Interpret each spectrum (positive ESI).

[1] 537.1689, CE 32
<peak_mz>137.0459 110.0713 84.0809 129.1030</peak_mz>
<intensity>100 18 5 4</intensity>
<assignment>"C5H5N4O+" "C5H8N3+" "C5H10N+" "C6H13N2O+"</assignment>
Interpretation: The ion is C20H25N8O10+. Class: Purine nucleosides. RT = 2.8 min.
Candidates for C10H12N4O5 [2M+H]+, with the chance of each: Inosine, O=c1nc[nH]c2c1ncn2C1OC(CO)C(O)C1O 0.30 | other 0.70

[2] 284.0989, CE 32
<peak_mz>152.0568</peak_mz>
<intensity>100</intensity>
<assignment>"C5H6N5O+"</assignment>
Interpretation: C10H14N5O5+; most likely C10H13N5O5 as [M+H]+. No structure assigned. RT = 2.7 min.
Candidates for C10H13N5O5 [M+H]+, with the chance of each: Guanosine, Nc1nc2c(ncn2C2OC(CO)C(O)C2O)c(=O)[nH]1 0.28 | Crotonoside, Nc1nc(O)nc2c1ncn2C1OC(CO)C(O)C1O 0.04 | other 0.68

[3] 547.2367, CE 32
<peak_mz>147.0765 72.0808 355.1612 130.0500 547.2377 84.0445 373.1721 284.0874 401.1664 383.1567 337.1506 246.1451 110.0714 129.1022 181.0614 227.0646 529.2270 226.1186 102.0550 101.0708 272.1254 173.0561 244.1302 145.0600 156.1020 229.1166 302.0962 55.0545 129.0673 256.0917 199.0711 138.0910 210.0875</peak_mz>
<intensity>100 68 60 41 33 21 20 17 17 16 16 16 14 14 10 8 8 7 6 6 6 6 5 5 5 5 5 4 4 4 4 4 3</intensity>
<assignment>"C5H11N2O3+" "C4H10N+" "" "C5H8NO3+" "precursor" "C4H6NO+" "" "C11H14N3O6+" "C16H25N4O8+" "C16H23N4O7+" "" "C10H20N3O4+" "C5H8N3+" "C6H13N2O+" "C8H9N2O3+" "" "C21H33N6O10+ loss of H2O" "C10H16N3O3+" "C4H8NO2+" "C4H9N2O+" "" "C6H9N2O4+" "C10H18N3O4+" "C5H9N2O3+" "C8H14NO2+" "" "" "C4H7+" "" "" "" "" ""</assignment>
Interpretation: C21H35N6O11+; most likely C21H34N6O11 as [M+H]+. No structure assigned. Class: Polypeptides. RT = 2.8 min.
Candidates for C21H34N6O11 [M+H]+, with the chance of each: CC(C)C(NC(=O)CNC(=O)C(CC(=O)O)NC(=O)C(N)CCC(=O)O)C(=O)NC(CCC(N)=O)C(=O)O (in silico) 0.13 | other 0.87

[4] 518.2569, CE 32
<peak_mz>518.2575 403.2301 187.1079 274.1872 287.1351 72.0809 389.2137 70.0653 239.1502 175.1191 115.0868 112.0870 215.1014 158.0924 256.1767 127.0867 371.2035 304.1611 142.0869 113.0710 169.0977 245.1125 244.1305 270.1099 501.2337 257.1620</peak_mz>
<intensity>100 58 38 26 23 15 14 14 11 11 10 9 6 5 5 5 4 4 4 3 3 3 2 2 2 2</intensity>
<assignment>"precursor" "C16H31N6O6+" "C8H15N2O3+" "C11H24N5O3+" "C11H19N4O5+" "C4H10N+" "C15H29N6O6+" "C4H8N+" "C11H19N4O2+" "C6H15N4O2+" "C5H11N2O+" "C5H10N3+" "C7H13N5O3+•" "C6H12N3O2+" "C11H22N5O2+" "C6H11N2O+" "" "C11H22N5O5+" "C7H12NO2+" "C5H9N2O+" "C8H13N2O2+" "C10H17N2O5+" "C11H14N7+" "" "" ""</assignment>
Interpretation: C20H36N7O9+; most likely C20H35N7O9 as [M+H]+. No structure assigned. Class: Polypeptides. RT = 2.6 min.
Candidates for C20H35N7O9 [M+H]+, with the chance of each: CC(C)C(NC(=O)C(N)CC(=O)O)C(=O)NC(CCCNC(=N)N)C(=O)NC(CCC(=O)O)C(=O)O (in silico) 0.15 | other 0.85

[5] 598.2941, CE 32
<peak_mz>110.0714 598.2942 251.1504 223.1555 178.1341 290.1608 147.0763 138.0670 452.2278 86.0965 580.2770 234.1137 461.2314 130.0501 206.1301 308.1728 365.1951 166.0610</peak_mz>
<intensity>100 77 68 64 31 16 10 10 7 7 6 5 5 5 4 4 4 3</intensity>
<assignment>"C5H8N3+" "precursor" "C12H19N4O2+" "C11H19N4O+" "C10H16N3+" "" "C5H11N2O3+" "C6H8N3O+" "" "C5H12N+" "" "" "" "C5H8NO3+" "" "C14H22N5O3+" "" ""</assignment>
Interpretation: C24H40N9O9+; most likely C24H39N9O9 as [M+H]+. No structure assigned. RT = 2.6 min

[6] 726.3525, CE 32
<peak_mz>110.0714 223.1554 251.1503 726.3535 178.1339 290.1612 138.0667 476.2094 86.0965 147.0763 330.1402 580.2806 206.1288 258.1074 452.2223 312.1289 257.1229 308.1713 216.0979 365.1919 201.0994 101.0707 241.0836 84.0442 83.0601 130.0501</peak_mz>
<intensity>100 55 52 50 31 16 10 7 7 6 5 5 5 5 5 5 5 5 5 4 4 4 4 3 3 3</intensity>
<assignment>"C5H8N3+" "C11H19N4O+" "C12H19N4O2+" "precursor" "C10H16N3+" "" "C6H8N3O+" "C17H30N7O9+" "C5H12N+" "C5H11N2O3+" "" "C19H38N11O10+" "C11H16N3O+" "" "C14H30N9O8+" "C11H22NO9+" "" "" "C8H14N3O4+" "C15H29N2O8+" "" "" "" "" "" ""</assignment>
Interpretation: C29H48N11O11+; most likely C29H47N11O11 as [M+H]+. No structure assigned. RT = 2.8 min.
Candidates for C29H47N11O11 [M+H]+, with the chance of each: CC(C)CC(NC(=O)C(N)Cc1cnc[nH]1)C(=O)NCC(=O)NCC(=O)NC(CO)C(=O)NC(CCC(N)=O)C(=O)NC(CCC(N)=O)C(=O)O (in silico) 0.11 | other 0.89

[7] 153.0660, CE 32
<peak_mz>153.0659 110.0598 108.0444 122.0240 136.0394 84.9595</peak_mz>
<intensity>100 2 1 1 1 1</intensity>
<assignment>"precursor" "C6H8NO+ loss of HNCO" "C6H6NO+ loss of CH3NO" "C6H4NO2+ loss of CH5N" "C7H6NO2+ loss of NH3" ""</assignment>
Interpretation: The ion is C7H9N2O2+. Possibly formed in the source. RT = 2.7 min

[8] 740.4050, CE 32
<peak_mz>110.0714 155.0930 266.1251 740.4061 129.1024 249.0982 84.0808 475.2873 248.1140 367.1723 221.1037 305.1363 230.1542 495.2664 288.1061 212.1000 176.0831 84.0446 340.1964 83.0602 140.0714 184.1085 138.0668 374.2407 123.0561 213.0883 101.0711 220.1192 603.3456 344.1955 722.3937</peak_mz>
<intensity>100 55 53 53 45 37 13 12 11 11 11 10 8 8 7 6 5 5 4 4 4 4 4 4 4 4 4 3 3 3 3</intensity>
<assignment>"C5H8N3+" "C6H11N4O+" "C11H16N5O3+" "precursor" "C6H13N2O+" "C11H13N4O3+" "C5H10N+" "C20H39N6O7+" "" "" "C10H13N4O2+" "C13H17N6O3+" "C15H20NO+" "" "C8H14N7O5+" "" "" "C4H6NO+" "C14H30NO8+" "C4H7N2+" "C7H10NO2+" "" "" "" "" "" "" "" "" "" ""</assignment>
Interpretation: C31H54N11O10+; most likely C31H53N11O10 as [M+H]+. No structure assigned. RT = 2.6 min

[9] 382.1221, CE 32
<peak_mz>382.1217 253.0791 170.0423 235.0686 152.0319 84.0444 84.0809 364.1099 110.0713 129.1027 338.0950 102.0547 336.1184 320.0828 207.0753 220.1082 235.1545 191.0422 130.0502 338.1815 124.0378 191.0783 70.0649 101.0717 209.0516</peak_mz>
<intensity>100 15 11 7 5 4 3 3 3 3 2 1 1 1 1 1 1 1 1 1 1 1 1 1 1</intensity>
<assignment>"precursor" "C9H14N2NaO5+" "C5H9NNaO4+" "C9H12N2NaO4+" "C5H7NNaO3+" "C4H6NO+" "C5H10N+" "" "C5H8N3+" "C6H13N2O+" "C12H17N3NaO7+ loss of C2H4O" "C4H8NO2+" "" "" "" "C11H14N3O2+" "" "C7H8N2NaO3+" "C5H8NO3+" "" "C4H7NNaO2+" "C8H12N2NaO2+" "" "" ""</assignment>
Interpretation: C14H21N3NaO8+; most likely C14H21N3O8 as [M+Na]+. No structure assigned. RT = 2.9 min.
Candidates for C14H21N3O8 [M+Na]+, with the chance of each: CC(O)C(NC(=O)C1CCC(=O)N1)C(=O)NC(CCC(=O)O)C(=O)O (in silico) 0.15 | CC=C(NC(=O)C(NC=O)C(C)O)C(=O)NC(CCC(=O)O)C(=O)O (in silico) 0.03 | other 0.82

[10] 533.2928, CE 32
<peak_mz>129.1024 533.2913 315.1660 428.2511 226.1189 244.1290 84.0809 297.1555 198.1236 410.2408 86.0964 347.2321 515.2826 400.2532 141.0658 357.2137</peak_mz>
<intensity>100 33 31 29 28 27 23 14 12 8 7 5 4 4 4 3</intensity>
<assignment>"C6H13N2O+" "precursor" "" "C19H34N5O6+" "C10H16N3O3+" "C10H18N3O4+" "C5H10N+" "" "C9H16N3O2+" "C19H32N5O5+" "C5H12N+" "" "C22H39N6O8+ loss of H2O" "" "" ""</assignment>
Interpretation: C22H41N6O9+; most likely C22H40N6O9 as [M+H]+. No structure assigned. Class: Carboxylic acids and derivatives. RT = 2.6 min

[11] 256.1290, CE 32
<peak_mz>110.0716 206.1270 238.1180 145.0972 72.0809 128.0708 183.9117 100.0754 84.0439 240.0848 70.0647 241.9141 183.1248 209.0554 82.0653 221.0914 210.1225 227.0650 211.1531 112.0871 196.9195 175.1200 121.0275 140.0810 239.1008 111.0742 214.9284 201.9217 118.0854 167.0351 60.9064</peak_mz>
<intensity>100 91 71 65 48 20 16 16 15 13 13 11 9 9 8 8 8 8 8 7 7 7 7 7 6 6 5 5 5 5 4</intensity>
<assignment>"C5H8N3+" "" "C11H16N3O3+ loss of H2O" "C6H13N2O2+" "C4H10N+" "C6H10NO2+" "" "C5H10NO+" "C4H6NO+" "" "C4H8N+" "" "" "" "C5H8N+" "C11H13N2O3+ loss of H2O + NH3" "" "" "" "C5H10N3+" "" "" "" "C6H10N3O+" "" "" "" "" "C5H12NO2+" "" ""</assignment>
Interpretation: The ion is C11H18N3O4+. Class: Carboxylic acids and derivatives. RT = 2.8 min

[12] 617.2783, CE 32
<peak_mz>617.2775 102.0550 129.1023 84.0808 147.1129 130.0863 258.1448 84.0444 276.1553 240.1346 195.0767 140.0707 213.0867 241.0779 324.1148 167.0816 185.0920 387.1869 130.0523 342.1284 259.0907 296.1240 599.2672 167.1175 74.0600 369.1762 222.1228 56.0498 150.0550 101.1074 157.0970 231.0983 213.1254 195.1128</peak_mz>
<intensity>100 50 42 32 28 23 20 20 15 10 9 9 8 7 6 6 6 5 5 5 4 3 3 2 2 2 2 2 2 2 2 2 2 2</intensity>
<assignment>"precursor" "C4H8NO2+" "C6H13N2O+" "C5H10N+" "C6H15N2O2+" "C6H12NO2+" "C11H20N3O4+" "C4H6NO+" "C11H22N3O5+" "C11H18N3O3+" "C9H11N2O3+" "C7H10NO2+" "C9H13N2O4+" "C5H13N4O7+" "C9H18N5O8+" "C8H11N2O2+" "C8H13N2O3+" "" "C8H6N2+•" "" "" "C13H18N3O5+" "C25H39N6O11+ loss of H2O" "C9H15N2O+" "C3H8NO+" "" "" "" "" "" "" "" "" ""</assignment>
Interpretation: C25H41N6O12+; most likely C25H40N6O12 as [M+H]+. No structure assigned. RT = 2.9 min.
Candidates for C25H40N6O12 [M+H]+, with the chance of each: CC(O)C(NC(=O)C1CCC(=O)N1)C(=O)NC(CCC(=O)O)C(=O)NC(CCC(=O)O)C(=O)NC(CCCCN)C(=O)O (in silico) 0.21 | other 0.79

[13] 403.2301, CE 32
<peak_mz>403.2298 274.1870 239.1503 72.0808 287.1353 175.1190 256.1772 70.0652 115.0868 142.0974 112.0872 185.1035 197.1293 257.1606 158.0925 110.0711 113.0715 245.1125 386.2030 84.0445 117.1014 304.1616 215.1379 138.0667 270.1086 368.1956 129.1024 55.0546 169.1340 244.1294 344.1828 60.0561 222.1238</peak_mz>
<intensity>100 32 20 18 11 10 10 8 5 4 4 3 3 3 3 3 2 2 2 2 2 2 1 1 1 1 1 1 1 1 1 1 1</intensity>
<assignment>"precursor" "C11H24N5O3+" "C11H19N4O2+" "C4H10N+" "C11H19N4O5+" "C6H15N4O2+" "C11H22N5O2+" "C4H8N+" "C5H11N2O+" "C6H12N3O+" "C5H10N3+" "C7H13N4O2+" "C10H17N2O2+" "C11H21N4O3+" "C6H12N3O2+" "C5H8N3+" "C5H9N2O+" "C10H17N2O5+" "C16H28N5O6+ loss of NH3" "C4H6NO+" "" "C11H22N5O5+ loss of C5H9NO" "" "C6H8N3O+" "" "" "" "" "" "" "" "" ""</assignment>
Interpretation: The ion is C16H31N6O6+. Class: Polypeptides. Possibly formed in the source. RT = 2.6 min

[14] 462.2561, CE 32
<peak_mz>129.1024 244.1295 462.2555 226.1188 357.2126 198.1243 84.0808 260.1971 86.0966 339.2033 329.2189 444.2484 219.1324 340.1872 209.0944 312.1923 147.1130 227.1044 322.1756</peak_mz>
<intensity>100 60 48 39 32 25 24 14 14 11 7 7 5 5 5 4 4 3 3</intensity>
<assignment>"C6H13N2O+" "C10H18N3O4+" "precursor" "C10H16N3O3+" "C16H29N4O5+" "C9H16N3O2+" "C5H10N+" "C12H26N3O3+" "C5H12N+" "C16H27N4O4+" "C15H29N4O4+" "" "" "C16H26N3O5+" "" "C15H26N3O4+" "" "" ""</assignment>
Interpretation: C19H36N5O8+; most likely C19H35N5O8 as [M+H]+. No structure assigned. Class: Polypeptides. RT = 2.6 min.
Candidates for C19H35N5O8 [M+H]+, with the chance of each: CCC(C)C(NC(=O)C(CCCCN)NC(=O)C(N)CC(=O)O)C(=O)NC(CO)C(=O)O (in silico) 0.15 | CC(C)CC(NC(=O)C(CCCCN)NC(=O)C(N)CC(=O)O)C(=O)NC(CO)C(=O)O (in silico) 0.03 | other 0.82

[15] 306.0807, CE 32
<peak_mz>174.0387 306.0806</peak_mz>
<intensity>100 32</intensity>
<assignment>"C5H5N5NaO+" "precursor"</assignment>
Interpretation: The ion is C10H13N5NaO5+. This ion alone may not settle the call. RT = 2.8 min

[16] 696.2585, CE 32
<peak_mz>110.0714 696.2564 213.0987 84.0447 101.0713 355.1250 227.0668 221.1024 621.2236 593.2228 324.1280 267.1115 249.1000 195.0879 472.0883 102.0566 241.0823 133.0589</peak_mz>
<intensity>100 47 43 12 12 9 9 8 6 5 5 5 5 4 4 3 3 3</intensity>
<assignment>"C5H8N3+" "precursor" "" "C4H6NO+" "C4H9N2O+" "" "" "C9H17O6+" "" "C28H32F3N4O7+" "" "" "" "C8H11N4O2+" "" "" "" ""</assignment>
Interpretation: Formula only (level 4): C30H36F3N7O9, [M+H]+. RT = 2.9 min

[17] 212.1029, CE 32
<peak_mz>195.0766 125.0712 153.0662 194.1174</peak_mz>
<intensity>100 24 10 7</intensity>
<assignment>"C9H11N2O3+ loss of NH3" "C6H9N2O+ loss of C3H5NO2" "C7H9N2O2+ loss of C2H5NO" ""</assignment>
Interpretation: C9H14N3O3+; most likely C9H13N3O3 as [M+H]+. No structure assigned. Class: Carboxylic acids and derivatives. RT = 2.6 min.
Candidates for C9H13N3O3 [M+H]+, with the chance of each: NC(=O)CC1NC(=O)C2CCCN2C1=O (in silico) 0.21 | other 0.79

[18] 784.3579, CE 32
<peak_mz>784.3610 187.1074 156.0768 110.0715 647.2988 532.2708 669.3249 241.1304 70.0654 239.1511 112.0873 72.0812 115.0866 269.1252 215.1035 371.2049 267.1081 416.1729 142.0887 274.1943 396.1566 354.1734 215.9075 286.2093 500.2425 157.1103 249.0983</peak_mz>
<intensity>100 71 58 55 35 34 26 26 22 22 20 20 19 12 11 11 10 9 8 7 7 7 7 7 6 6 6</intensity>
<assignment>"precursor" "C8H15N2O3+" "C6H10N3O2+" "C5H8N3+" "C25H43N8O12+" "" "" "C10H17N4O3+" "C4H8N+" "C11H19N4O2+" "C5H10N3+" "C4H10N+" "C5H11N2O+" "" "" "" "" "" "" "" "" "C10H24N7O7+" "" "C10H24N9O+" "C15H34N9O10+" "" "C11H13N4O3+"</assignment>
Interpretation: C31H50N11O13+; most likely C31H49N11O13 as [M+H]+. No structure assigned. RT = 2.7 min.
Candidates for C31H49N11O13 [M+H]+, with the chance of each: CC(C)C(NC(=O)C(N)CC(=O)O)C(=O)NC(CCCNC(=N)N)C(=O)NC(CCC(=O)O)C(=O)NC(CCC(=O)O)C(=O)NC(Cc1cnc[nH]1)C(=O)O (in silico) 0.21 | other 0.79

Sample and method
Source: Homo sapiens
Acquired on: Thermo Q Exactive HF-X Orbitrap
Study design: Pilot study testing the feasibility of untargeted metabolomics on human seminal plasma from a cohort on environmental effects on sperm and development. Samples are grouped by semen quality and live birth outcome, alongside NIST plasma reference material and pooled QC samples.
Birth outcome: Not-live birth
Material: seminal plasma
Clinical group: normal semen quality
Sample: seminal quality: NSQ
Data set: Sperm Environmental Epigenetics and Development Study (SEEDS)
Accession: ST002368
